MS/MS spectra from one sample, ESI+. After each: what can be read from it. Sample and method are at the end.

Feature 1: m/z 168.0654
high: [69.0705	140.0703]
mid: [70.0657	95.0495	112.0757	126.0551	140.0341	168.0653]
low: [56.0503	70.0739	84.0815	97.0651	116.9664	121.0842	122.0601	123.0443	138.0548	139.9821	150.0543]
Composition C8H10NO3+; not identified further. (p = 0.99). Observed at 0.7 min.
Peak assignments: m/z 56.0503 C3H6N+; m/z 69.0705 C5H9+ (loss of C3HNO3); m/z 70.0657 C4H8N+ (loss of C4H2O3); m/z 84.0815 C5H10N+ (loss of C3O3); m/z 95.0495 C6H7O+ (loss of C2H3NO2); m/z 97.0651 C6H9O+ (loss of C2HNO2); m/z 112.0757 C6H10NO+ (loss of C2O2); m/z 122.0601 C7H8NO+ (loss of CH2O2); m/z 123.0443 C7H7O2+ (loss of CH3NO); m/z 126.0551 C6H8NO2+ (loss of C2H2O); m/z 138.0548 C7H8NO2+ (loss of CH2O); m/z 140.0341 C6H6NO3+ (loss of C2H4); m/z 140.0703 C7H10NO2+ (loss of CO); m/z 150.0543 C8H8NO2+ (loss of H2O); m/z 168.0653 C8H10NO3+ (precursor)

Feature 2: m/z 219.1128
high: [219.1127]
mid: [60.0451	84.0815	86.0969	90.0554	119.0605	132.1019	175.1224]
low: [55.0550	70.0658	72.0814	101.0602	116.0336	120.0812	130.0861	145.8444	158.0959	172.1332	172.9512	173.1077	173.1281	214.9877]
Ion formula probably C12H15N2O2+. (p = 0.53). Observed at 0.7 min.
Peak assignments: m/z 55.0550 C4H7+; m/z 60.0451 C2H6NO+; m/z 70.0658 C4H8N+; m/z 72.0814 C4H10N+; m/z 84.0815 C5H10N+; m/z 90.0554 C3H8NO2+; m/z 101.0602 C5H9O2+; m/z 119.0605 C7H7N2+; m/z 120.0812 C8H10N+ (loss of C4H5NO2); m/z 130.0861 C6H12NO2+ (loss of C6H3N); m/z 158.0959 C11H12N+ (loss of CH3NO2); m/z 173.1077 C11H13N2+ (loss of CH2O2); m/z 175.1224 C11H15N2+ (loss of CO2); m/z 219.1127 C12H15N2O2+ (precursor)

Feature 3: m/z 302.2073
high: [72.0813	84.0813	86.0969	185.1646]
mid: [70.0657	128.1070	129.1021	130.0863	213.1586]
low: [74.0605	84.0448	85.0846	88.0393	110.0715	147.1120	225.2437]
C14H28N3O4+; most likely C14H27N3O4 as [M+H]+. No structure assigned. (p = 0.98). Observed at 0.7 min.
Peak assignments: m/z 70.0657 C4H8N+; m/z 72.0813 C4H10N+; m/z 74.0605 C3H8NO+; m/z 84.0448 C4H6NO+; m/z 84.0813 C5H10N+; m/z 86.0969 C5H12N+; m/z 88.0393 C3H6NO2+; m/z 110.0715 C5H8N3+; m/z 128.1070 C7H14NO+; m/z 129.1021 C6H13N2O+; m/z 130.0863 C6H12NO2+; m/z 147.1120 C6H15N2O2+; m/z 185.1646 C10H21N2O+

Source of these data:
Organism or sample type: Rattus norvegicus
Instrument: Q Exactive
Run details: latitude and longitude as deposited: 42.06 N, 87.67 W; method: C18 reverse phase, positive mode, Q Exactive; treatment: prebiotic diet (GOS and polydextrose); extract: methanol-water methanol-water (1:1); strain: Sprague Dawley; material: feces; time: time point 1
Study: ONR Primary - Stool and Plasma
Repository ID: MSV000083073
